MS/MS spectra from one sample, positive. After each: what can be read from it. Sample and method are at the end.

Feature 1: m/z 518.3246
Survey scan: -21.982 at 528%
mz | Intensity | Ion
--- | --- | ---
459.2502 | 1.000 | C21H41NaO7P+ (loss of C3H9N)
104.1079 | 0.742 | C5H14NO+
483.3715 | 0.395 | 
313.2756 | 0.337 | C19H37O3+
227.1292 | 0.279 | C12H19O4+
518.3239 | 0.250 | precursor
245.1398 | 0.178 | 
146.9825 | 0.101 | C2H5NaO4P+
189.1137 | 0.099 | C9H17O4+
86.0973 | 0.080 | C5H12N+
348.0563 | 0.042 | 
94.0489 | 0.041 | 
341.2699 | 0.037 | 
79.8937 | 0.035 | 
-> Lipid LPC 16:0 (C24H50NO7P, [M+Na]+); chains and positions are not fixed. Estimated probability 0.91. tR 176 s. Energy setting: 25.

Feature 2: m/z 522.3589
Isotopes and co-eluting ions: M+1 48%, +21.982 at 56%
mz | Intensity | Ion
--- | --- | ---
184.0743 | 1.000 | C5H15NO4P+
104.1080 | 0.506 | C5H14NO+
522.3564 | 0.327 | precursor
504.3481 | 0.076 | C26H51NO6P+ (loss of H2O)
86.0976 | 0.053 | C5H12N+
423.2502 | 0.024 | 
96.8775 | 0.023 | 
166.8221 | 0.022 | 
481.5880 | 0.021 | 
417.5092 | 0.021 | 
-> Level 3: LPC 18:1 | C26H52NO7P | [M+H]+. The chain is known only by its carbons and double bonds. tR 174 s. Energy setting: 25.

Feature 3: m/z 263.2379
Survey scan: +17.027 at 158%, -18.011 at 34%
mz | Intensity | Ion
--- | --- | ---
263.2374 | 1.000 | precursor
245.2281 | 0.566 | C18H29+ (loss of H2O)
95.0861 | 0.298 | C7H11+
81.0709 | 0.259 | C6H9+
109.1021 | 0.210 | C8H13+
121.1022 | 0.204 | C9H13+
133.1021 | 0.152 | C10H13+
123.1174 | 0.122 | C9H15+
107.0864 | 0.120 | 
161.1334 | 0.110 | C12H17+
119.0866 | 0.110 | C9H11+
163.1491 | 0.099 | C12H19+
135.1175 | 0.093 | C10H15+
245.1579 | 0.086 | 
123.0812 | 0.081 | 
93.0712 | 0.075 | 
189.1132 | 0.073 | 
147.1170 | 0.072 | 
175.1486 | 0.070 | C13H19+ (loss of C5H12O)
149.1336 | 0.066 | C11H17+
137.1337 | 0.064 | 
159.1181 | 0.063 | 
-> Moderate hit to 2,4,6-Tri-tert-butylphenol, CC(C)(C)c1cc(C(C)(C)C)c(O)c(C(C)(C)C)c1; C18H30O as [M+H]+. The formula is firmer than the structure. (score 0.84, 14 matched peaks). tR 178 s. Energy setting: 25.

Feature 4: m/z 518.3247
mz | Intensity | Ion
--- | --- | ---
459.2505 | 1.000 | C21H41NaO7P+ (loss of C3H9N)
104.1079 | 0.680 | C5H14NO+
483.3721 | 0.496 | 
313.2751 | 0.401 | C19H37O3+
518.3239 | 0.367 | precursor
227.1285 | 0.301 | 
245.1392 | 0.249 | 
86.0973 | 0.118 | C5H12N+
189.1139 | 0.116 | C9H17O4+
146.9824 | 0.114 | C2H5NaO4P+
125.0970 | 0.073 | C8H13O+
230.0045 | 0.068 | 
172.9314 | 0.051 | 
401.0581 | 0.049 | 
245.1088 | 0.046 | 
168.0423 | 0.043 | 
118.9715 | 0.040 | 
-> Lipid LPC 16:0 (C24H50NO7P, [M+Na]+); chains and positions are not fixed. Estimated probability 0.91. tR 168 s. Energy setting: 25.

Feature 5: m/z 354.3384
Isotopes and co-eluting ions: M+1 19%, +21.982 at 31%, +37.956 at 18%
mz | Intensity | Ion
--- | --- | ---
354.3386 | 1.000 | precursor
309.2818 | 0.409 | C20H37O2+ (loss of C2H7N)
97.1022 | 0.122 | C7H13+
83.0865 | 0.115 | C6H11+
90.0921 | 0.106 | 
156.1409 | 0.058 | 
187.0284 | 0.055 | 
106.0754 | 0.053 | 
189.1354 | 0.051 | 
-> Ion formula C22H44NO2+; adduct and structure open. Estimated probability 0.98. tR 169 s. Energy setting: 25.

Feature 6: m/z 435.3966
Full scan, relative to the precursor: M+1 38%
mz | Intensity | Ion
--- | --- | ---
171.1501 | 1.000 | C9H19N2O+
154.1234 | 0.846 | C9H16NO+
435.3961 | 0.091 | precursor
418.3706 | 0.049 | C27H48NO2+ (loss of NH3)
109.1019 | 0.033 | 
229.1364 | 0.023 | 
-> Ion formula C27H51N2O2+; adduct and structure open. Estimated probability 1.00. tR 173 s. Energy setting: 25.

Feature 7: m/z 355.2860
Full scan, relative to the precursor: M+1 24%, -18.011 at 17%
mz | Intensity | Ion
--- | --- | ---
355.2853 | 1.000 | precursor
95.0864 | 0.421 | C7H11+
308.9002 | 0.332 | 
97.1020 | 0.276 | C7H13+
109.1020 | 0.239 | C8H13+
83.0864 | 0.214 | C6H11+
245.2269 | 0.194 | 
123.1175 | 0.173 | C9H15+
81.0707 | 0.164 | C6H9+
263.2370 | 0.151 | 
299.2585 | 0.113 | 
310.2827 | 0.105 | 
253.2527 | 0.096 | 
111.1175 | 0.085 | C8H15+
135.1172 | 0.081 | C10H15+
127.1122 | 0.071 | C8H15O+
141.1271 | 0.069 | 
161.1329 | 0.069 | C12H17+
121.1021 | 0.067 | C9H13+
149.1329 | 0.067 | C11H17+
167.1443 | 0.066 | C11H19O+
281.2474 | 0.065 | 
-> Ion formula C21H39O4+; adduct and structure open. Possibly formed in the source. Estimated probability 0.99. tR 167 s. Energy setting: 25.

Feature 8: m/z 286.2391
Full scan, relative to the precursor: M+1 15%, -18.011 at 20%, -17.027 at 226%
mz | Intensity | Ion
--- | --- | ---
251.2016 | 1.000 | C16H27O2+ (loss of H2O + NH3)
269.2122 | 0.766 | C16H29O3+ (loss of NH3)
233.1907 | 0.195 | 
155.1438 | 0.171 | C10H19O+
141.1281 | 0.155 | C9H17O+
223.2067 | 0.145 | C15H27O+ (loss of CH5NO2)
150.0140 | 0.131 | 
205.1958 | 0.105 | C15H25+ (loss of CH7NO3)
81.0709 | 0.104 | C6H9+
95.0865 | 0.100 | C7H11+
227.1174 | 0.090 | 
137.1330 | 0.073 | C10H17+
227.0957 | 0.067 | 
215.1802 | 0.063 | C16H23+ (loss of H9NO3)
85.1021 | 0.053 | C6H13+
127.1128 | 0.050 | C8H15O+
-> C16H32NO3+; most likely C16H28O3 as [M+NH4]+. No structure assigned. Estimated probability 0.85. tR 166 s. Energy setting: 25.

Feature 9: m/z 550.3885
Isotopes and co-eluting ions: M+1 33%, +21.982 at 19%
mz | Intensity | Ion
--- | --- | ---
184.0742 | 1.000 | C5H15NO4P+
104.1079 | 0.714 | C5H14NO+
550.3889 | 0.526 | precursor
532.3799 | 0.163 | C28H55NO6P+ (loss of H2O)
86.0975 | 0.054 | C5H12N+
228.1708 | 0.025 | 
491.2953 | 0.025 | 
258.1111 | 0.021 | 
-> [M+H]+ of LPC 20:1, C28H56NO7P (rule-based lipid annotation). tR 175 s. Energy setting: 25.

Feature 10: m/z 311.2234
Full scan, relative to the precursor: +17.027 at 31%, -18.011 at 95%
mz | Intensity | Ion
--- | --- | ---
275.2018 | 1.000 | C18H27O2+ (loss of 2 H2O)
293.2117 | 0.935 | 
279.2328 | 0.599 | 
81.0708 | 0.580 | C6H9+
95.0862 | 0.556 | C7H11+
121.1021 | 0.488 | C9H13+
311.2222 | 0.429 | precursor
135.1178 | 0.345 | C10H15+
141.1285 | 0.339 | C9H17O+
109.1021 | 0.334 | C8H13+
123.1180 | 0.291 | C9H15+
265.2170 | 0.259 | 
183.1384 | 0.253 | 
107.0863 | 0.245 | C8H11+
261.2232 | 0.237 | 
93.0710 | 0.235 | C7H9+
137.1322 | 0.215 | 
177.1276 | 0.205 | 
229.8682 | 0.199 | 
123.0812 | 0.189 | C8H11O+
149.1332 | 0.188 | C11H17+
133.1013 | 0.180 | C10H13+
-> Ion formula C18H31O4+; adduct and structure open. Estimated probability 1.00. tR 180 s. Energy setting: 25.

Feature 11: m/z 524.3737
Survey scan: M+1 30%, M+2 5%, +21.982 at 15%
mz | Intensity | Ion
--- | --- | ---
184.0742 | 1.000 | C5H15NO4P+
104.1079 | 0.792 | C5H14NO+
524.3735 | 0.526 | precursor
506.3629 | 0.182 | C26H53NO6P+ (loss of H2O)
86.0974 | 0.049 | C5H12N+
341.3066 | 0.034 | 
258.1108 | 0.023 | 
-> Fragments are those of a lysophosphatidylcholine. Mass fits LPC 18:0, C26H54NO7P, as [M+H]+. tR 179 s. Energy setting: 25.

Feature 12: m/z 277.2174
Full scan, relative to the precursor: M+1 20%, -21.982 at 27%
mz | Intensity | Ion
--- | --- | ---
277.2170 | 1.000 | precursor
231.2118 | 0.244 | C17H27+ (loss of CH2O2)
259.2077 | 0.181 | C18H27O+ (loss of H2O)
133.1024 | 0.170 | C10H13+
249.2228 | 0.139 | C17H29O+ (loss of CO)
119.0862 | 0.108 | C9H11+
226.9707 | 0.107 | 
81.0708 | 0.101 | C6H9+
135.1173 | 0.097 | C10H15+
147.1178 | 0.090 | C11H15+
95.0859 | 0.086 | C7H11+
149.1335 | 0.080 | C11H17+
121.1019 | 0.078 | C9H13+
107.0865 | 0.072 | C8H11+
241.1962 | 0.072 | C18H25+ (loss of 2 H2O)
165.0925 | 0.071 | C10H13O2+
105.0710 | 0.068 | C8H9+
179.1084 | 0.067 | C11H15O2+ (loss of C7H14)
83.0864 | 0.064 | C6H11+
109.1018 | 0.064 | C8H13+
93.0707 | 0.062 | C7H9+
217.1958 | 0.053 | 
-> Ion formula C18H29O2+; adduct and structure open. Estimated probability 1.00. tR 175 s. Energy setting: 25.

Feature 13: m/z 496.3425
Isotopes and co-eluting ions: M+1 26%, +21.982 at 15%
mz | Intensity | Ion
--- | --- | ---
184.0742 | 1.000 | C5H15NO4P+
104.1079 | 0.708 | C5H14NO+
496.3419 | 0.489 | precursor
478.3313 | 0.154 | C24H49NO6P+ (loss of H2O)
86.0974 | 0.050 | C5H12N+
313.2756 | 0.021 | 
258.1111 | 0.020 | 
-> lysophosphatidylcholine; LPC 16:0; C24H50NO7P; [M+H]+. tR 174 s. Energy setting: 25.

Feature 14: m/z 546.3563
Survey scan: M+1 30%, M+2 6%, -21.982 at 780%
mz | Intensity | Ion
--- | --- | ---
487.2816 | 1.000 | C23H45NaO7P+ (loss of C3H9N)
104.1079 | 0.746 | C5H14NO+
546.3555 | 0.353 | precursor
146.9824 | 0.095 | C2H5NaO4P+
86.0974 | 0.091 | 
341.3069 | 0.061 | C21H41O3+
-> LPC 18:0, C26H54NO7P, [M+Na]+ (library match). The spectrum gives chain length, not branching or attachment site. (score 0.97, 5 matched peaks). tR 170 s. Energy setting: 25.

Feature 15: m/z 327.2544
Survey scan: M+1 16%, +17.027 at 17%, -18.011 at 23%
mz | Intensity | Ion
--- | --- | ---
327.2548 | 1.000 | precursor
95.0865 | 0.344 | C7H11+
109.1021 | 0.305 | C8H13+
271.2274 | 0.276 | 
81.0711 | 0.260 | C6H9+
217.1970 | 0.219 | C16H25+
295.2288 | 0.185 | C18H31O3+ (loss of CH4O)
83.0865 | 0.184 | C6H11+
123.1178 | 0.168 | C9H15+
225.2225 | 0.168 | C15H29O+
97.1021 | 0.166 | C7H13+
89.0605 | 0.156 | 
137.1336 | 0.147 | C10H17+
277.2174 | 0.146 | C18H29O2+ (loss of CH6O2)
129.0559 | 0.135 | C6H9O3+
113.0970 | 0.126 | C7H13O+
151.1493 | 0.116 | C11H19+
111.1180 | 0.115 | C8H15+
127.1125 | 0.111 | C8H15O+
291.1971 | 0.107 | 
135.1182 | 0.105 | C10H15+
298.9379 | 0.098 | 
-> Ion formula C19H35O4+; adduct and structure open. Estimated probability 0.98. tR 173 s. Energy setting: 25.

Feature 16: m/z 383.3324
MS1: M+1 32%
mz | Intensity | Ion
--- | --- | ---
383.3322 | 1.000 | precursor
81.0710 | 0.037 | C6H9+
365.3221 | 0.010 | C27H41+ (loss of H2O)
247.2425 | 0.008 | 
95.0864 | 0.008 | C7H11+
157.1021 | 0.006 | C12H13+
107.0501 | 0.005 | C7H7O+
163.1489 | 0.005 | C12H19+
-> Ion formula C27H43O+; adduct and structure open. Likely class: Steroids and steroid derivatives. Estimated probability 1.00. tR 178 s. Energy setting: 25.

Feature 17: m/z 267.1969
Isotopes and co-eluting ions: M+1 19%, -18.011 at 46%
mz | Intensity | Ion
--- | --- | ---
267.1976 | 1.000 | precursor
249.1860 | 0.952 | C16H25O2+ (loss of H2O)
122.0720 | 0.487 | 
95.0866 | 0.313 | C7H11+
81.0709 | 0.286 | C6H9+
239.2013 | 0.218 | 
221.1914 | 0.196 | C15H25O+ (loss of CH2O2)
119.0867 | 0.193 | C9H11+
121.1021 | 0.185 | C9H13+
109.1020 | 0.182 | C8H13+
147.1176 | 0.151 | C11H15+
137.0972 | 0.150 | C9H13O+
123.0818 | 0.149 | C8H11O+
203.1803 | 0.143 | C15H23+ (loss of CH2O2 + H2O)
133.1025 | 0.135 | C10H13+
220.9079 | 0.120 | 
107.0862 | 0.120 | C8H11+
151.1122 | 0.117 | C10H15O+
229.1142 | 0.113 | 
231.1754 | 0.110 | C16H23O+ (loss of 2 H2O)
83.0865 | 0.106 | C6H11+
113.0970 | 0.101 | C7H13O+
-> Ion formula C16H27O3+; adduct and structure open. Estimated probability 1.00. tR 169 s. Energy setting: 25.

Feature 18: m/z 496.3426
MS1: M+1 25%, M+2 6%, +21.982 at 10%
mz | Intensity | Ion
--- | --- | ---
184.0742 | 1.000 | C5H15NO4P+
104.1079 | 0.753 | C5H14NO+
496.3422 | 0.492 | precursor
478.3317 | 0.139 | C24H49NO6P+ (loss of H2O)
86.0973 | 0.057 | C5H12N+
313.2740 | 0.029 | 
258.1118 | 0.026 | 
-> lysophosphatidylcholine; LPC 16:0; C24H50NO7P; [M+H]+. Branching and the place of the chain on the backbone are not determined. tR 167 s. Energy setting: 25.

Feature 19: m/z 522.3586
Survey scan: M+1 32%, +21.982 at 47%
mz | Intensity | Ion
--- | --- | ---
184.0742 | 1.000 | C5H15NO4P+
104.1079 | 0.528 | C5H14NO+
522.3569 | 0.384 | precursor
504.3455 | 0.113 | 
86.0972 | 0.050 | C5H12N+
299.0232 | 0.020 | 
-> [M+H]+ of LPC 18:1, C26H52NO7P (rule-based lipid annotation). Double-bond position and branching are not determined. tR 167 s. Energy setting: 25.

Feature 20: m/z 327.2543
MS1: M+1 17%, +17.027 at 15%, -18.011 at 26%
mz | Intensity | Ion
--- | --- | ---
327.2543 | 1.000 | precursor
95.0864 | 0.403 | C7H11+
271.2275 | 0.331 | 
109.1021 | 0.305 | C8H13+
81.0708 | 0.248 | C6H9+
97.1020 | 0.220 | C7H13+
295.2281 | 0.219 | C18H31O3+ (loss of CH4O)
217.1962 | 0.196 | C16H25+
235.2067 | 0.194 | C16H27O+ (loss of C3H8O3)
123.1174 | 0.188 | C9H15+
111.1175 | 0.172 | C8H15+
121.1018 | 0.152 | C9H13+
83.0864 | 0.139 | C6H11+
129.0553 | 0.136 | C6H9O3+
137.1332 | 0.122 | C10H17+
225.2222 | 0.121 | C15H29O+
227.2596 | 0.120 | 
291.1962 | 0.117 | 
135.1175 | 0.115 | C10H15+
277.2180 | 0.111 | C18H29O2+ (loss of CH6O2)
285.2082 | 0.111 | C16H29O4+ (loss of C3H6)
98.9851 | 0.109 | 
-> Ion formula C19H35O4+; adduct and structure open. Estimated probability 0.97. tR 179 s. Energy setting: 25.

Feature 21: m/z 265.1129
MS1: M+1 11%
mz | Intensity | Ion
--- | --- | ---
122.0721 | 1.000 | C6H8N3+
144.0484 | 0.270 | C6H10NOS+
135.0035 | 0.144 | 
95.0865 | 0.051 | C7H11+
247.1714 | 0.050 | 
100.0767 | 0.048 | C5H10NO+
256.0048 | 0.045 | 
81.0708 | 0.038 | 
265.1134 | 0.037 | precursor
121.1022 | 0.032 | 
149.0974 | 0.029 | 
109.1019 | 0.029 | 
158.9976 | 0.027 | 
149.1334 | 0.021 | 
-> Ion formula C12H17N4OS+; adduct and structure open. Likely class: Diazines. Estimated probability 0.94. tR 171 s. Energy setting: 25.

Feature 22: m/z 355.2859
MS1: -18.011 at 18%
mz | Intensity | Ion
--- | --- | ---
355.2861 | 1.000 | precursor
95.0866 | 0.440 | C7H11+
97.1019 | 0.402 | C7H13+
109.1018 | 0.324 | C8H13+
308.9013 | 0.287 | 
81.0709 | 0.276 | C6H9+
83.0867 | 0.254 | C6H11+
111.1179 | 0.218 | C8H15+
245.2284 | 0.216 | C18H29+
263.2379 | 0.193 | 
161.1337 | 0.160 | C12H17+
123.1178 | 0.129 | C9H15+
320.3039 | 0.123 | 
121.1023 | 0.117 | C9H13+
135.1176 | 0.113 | C10H15+
299.2607 | 0.113 | C18H35O3+ (loss of C3H4O)
253.2537 | 0.108 | C17H33O+
137.1329 | 0.100 | C10H17+
149.1334 | 0.100 | C11H17+
133.1017 | 0.096 | C10H13+
285.0116 | 0.092 | 
277.2182 | 0.092 | C18H29O2+ (loss of C3H10O2)
-> Ion formula C21H39O4+; adduct and structure open. Estimated probability 0.99. tR 175 s. Energy setting: 25.

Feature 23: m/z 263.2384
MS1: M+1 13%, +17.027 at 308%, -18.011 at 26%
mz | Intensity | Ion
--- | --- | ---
263.2379 | 1.000 | precursor
245.2275 | 0.527 | C18H29+ (loss of H2O)
95.0867 | 0.310 | C7H11+
109.1021 | 0.267 | C8H13+
81.0708 | 0.247 | C6H9+
123.1175 | 0.169 | C9H15+
133.1021 | 0.132 | C10H13+
149.1335 | 0.116 | C11H17+
121.1018 | 0.105 | C9H13+
175.1490 | 0.102 | C13H19+ (loss of C5H12O)
227.2804 | 0.101 | 
161.1333 | 0.097 | C12H17+
107.0864 | 0.096 | C8H11+
93.0708 | 0.090 | C7H9+
163.1490 | 0.086 | C12H19+
135.1174 | 0.084 | C10H15+
83.0865 | 0.083 | C6H11+
119.0864 | 0.082 | C9H11+
164.9211 | 0.080 | 
245.1990 | 0.079 | 
147.1178 | 0.074 | C11H15+
245.1905 | 0.072 | 
-> Ion formula C18H31O+; adduct and structure open. Likely class: Fatty Acyls. Possibly formed in the source. Estimated probability 1.00. tR 168 s. Energy setting: 25.

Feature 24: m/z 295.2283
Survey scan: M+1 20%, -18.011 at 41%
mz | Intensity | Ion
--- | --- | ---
277.2173 | 1.000 | C18H29O2+ (loss of H2O)
295.2280 | 0.826 | precursor
164.9214 | 0.173 | 
249.2220 | 0.142 | 
179.1444 | 0.137 | C12H19O+
259.2054 | 0.118 | 
231.2124 | 0.116 | C17H27+ (loss of CH2O2 + H2O)
95.0862 | 0.100 | C7H11+
119.0862 | 0.093 | C9H11+
81.0707 | 0.091 | C6H9+
133.1018 | 0.084 | C10H13+
137.0604 | 0.078 | C8H9O2+
165.0916 | 0.075 | C10H13O2+
109.1017 | 0.074 | C8H13+
141.1281 | 0.074 | C9H17O+
123.1176 | 0.074 | C9H15+
121.1017 | 0.070 | C9H13+
161.1334 | 0.069 | C12H17+
147.1174 | 0.068 | C11H15+
167.1440 | 0.063 | C11H19O+
83.0863 | 0.063 | C6H11+
151.1125 | 0.062 | C10H15O+
-> Ion formula C18H31O3+; adduct and structure open. Estimated probability 0.99. tR 168 s. Energy setting: 25.

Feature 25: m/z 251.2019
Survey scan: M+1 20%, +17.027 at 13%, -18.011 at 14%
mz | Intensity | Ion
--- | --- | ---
251.2021 | 1.000 | precursor
233.1910 | 0.318 | C16H25O+ (loss of H2O)
215.1805 | 0.315 | C16H23+ (loss of 2 H2O)
81.0707 | 0.262 | C6H9+
95.0864 | 0.244 | C7H11+
109.1022 | 0.207 | C8H13+
133.1019 | 0.197 | C10H13+
147.1177 | 0.186 | C11H15+
121.1023 | 0.179 | C9H13+
107.0865 | 0.171 | C8H11+
135.1180 | 0.157 | C10H15+
127.1127 | 0.131 | C8H15O+
135.0811 | 0.127 | C9H11O+
123.0811 | 0.127 | C8H11O+
97.0658 | 0.126 | C6H9O+
131.0862 | 0.125 | C10H11+
119.0866 | 0.117 | C9H11+
227.1460 | 0.108 | 
93.0707 | 0.105 | C7H9+
159.1180 | 0.102 | 
173.1331 | 0.099 | C13H17+ (loss of C3H10O2)
145.1020 | 0.095 | 
-> Ion formula C16H27O2+; adduct and structure open. Estimated probability 1.00. tR 167 s. Energy setting: 25.

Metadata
Organism or sample type: Mus musculus
Instrument: Thermo Q Exactive Plus Orbitrap
Study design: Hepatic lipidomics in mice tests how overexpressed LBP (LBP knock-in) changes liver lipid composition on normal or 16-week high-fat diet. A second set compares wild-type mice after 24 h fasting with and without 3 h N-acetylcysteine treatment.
This injection: method: positive mode, reversed phase C18; treatment: high-fat diet; genotype: LBP overexpression knock-in (LBP KI/KI); time: 16 weeks; material: liver
Project: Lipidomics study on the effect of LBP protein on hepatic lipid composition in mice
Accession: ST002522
